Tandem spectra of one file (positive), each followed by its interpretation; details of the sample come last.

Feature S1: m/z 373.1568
{[180.0267, 42];[179.0331, 115];[178.0300, 999] C9H8NOS+ loss of C11H17NO2;[150.0352, 213] C8H8NS+}
Identity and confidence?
[M+H]+ of Desacetyldiltiazem (C20H24N2O3S); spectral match. COc1ccc(C2Sc3ccccc3N(CCN(C)C)C(=O)C2O)cc1. Class: Organoheterocyclic compounds > Benzothiazepines. Eluted at 228 s.

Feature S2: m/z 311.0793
{[311.0807, 129] C12H15N4O4S+ precursor;[245.1012, 81] C12H13N4O2+ loss of H2O2S;[230.0764, 65];[218.0221, 88] C6H8N3O4S+ loss of C6H7N;[173.0563, 135];[156.0744, 999] C6H10N3O2+ loss of C6H5NO2S;[156.0092, 390] C6H6NO2S+ loss of C6H9N3O2;[154.0596, 95] C6H8N3O2+ loss of C6H7NO2S;[108.0427, 396] C6H6NO+;[92.0475, 214] C6H6N+}
Best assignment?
Neutral formula C12H14N4O4S ([M+H]+); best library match Sulfadimethoxine, SMILES c1(NS(=O)(=O)c2ccc(N)cc2)cc(OC)nc(OC)n1. Alternative with the same formula: Sulfadoxine (COc1ncnc(NS(=O)(=O)c2ccc(N)cc2)c1OC). Compound class: Benzene and substituted derivatives. Eluted at 230 s.

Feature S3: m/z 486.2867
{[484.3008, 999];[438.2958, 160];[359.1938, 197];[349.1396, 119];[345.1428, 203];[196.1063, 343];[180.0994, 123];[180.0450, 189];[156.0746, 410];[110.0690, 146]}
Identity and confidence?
No annotation. Eluted at 234 s.

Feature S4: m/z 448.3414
{[431.3336, 391];[430.3311, 999] C27H44NO3+ loss of H2O;[429.3210, 350];[428.3158, 966];[273.2205, 156] C19H29O+ loss of C8H17NO3;[253.1912, 52];[180.1009, 70] C10H14NO2+;[159.1131, 57];[128.0684, 217] C6H10NO2+;[100.0753, 66] C5H10NO+}
What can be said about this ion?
Ion formula C27H46NO4+; adduct and structure open. Likely class: Steroids and steroid derivatives. Estimated probability 1.00. Eluted at 245 s.

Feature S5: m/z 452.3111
{[452.3105, 999] C24H42N3O5+ precursor;[431.3355, 116];[408.3241, 57];[407.3081, 109];[406.3064, 300] C23H40N3O3+ loss of CH2O2;[168.1000, 58] C9H14NO2+;[156.0744, 368] C6H10N3O2+;[112.0843, 55] C5H10N3+;[110.0691, 398] C5H8N3+;[95.0579, 66] C5H7N2+}
Identity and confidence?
Likely formula C24H41N3O5 ([M+H]+, ion C24H42N3O5+). Likely class: Carboxylic acids and derivatives. Estimated probability 0.91. Eluted at 259 s.
Ranked candidates for C24H41N3O5 [M+H]+: 0.12 O=C(O)CCCCCCCCCCCCCCCCC(=O)NC(Cc1cnc[nH]1)C(=O)O (in silico); 0.04 O=C(CCCCCCCC1OC1CCCCCCCCO)NC(Cc1cnc[nH]1)C(=O)O (in silico); 0.84 not listed

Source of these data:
Species: Homo sapiens
MS platform: maXis
Study design: Fecal samples from people with HIV who use opioids and methamphetamine were profiled by untargeted metabolomics. Each sample was run with and without a buffer, alongside blanks and standard mixes. The design mainly compares the two preparations.
Preparation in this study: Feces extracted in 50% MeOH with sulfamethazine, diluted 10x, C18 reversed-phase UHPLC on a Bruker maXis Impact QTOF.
Sample: material: feces; extract: 50% methanol; clinical group: HIV infection with opioid and methamphetamine addiction; treatment: no buffer; method: C18 RP-UHPLC, Bruker maXis Impact
Data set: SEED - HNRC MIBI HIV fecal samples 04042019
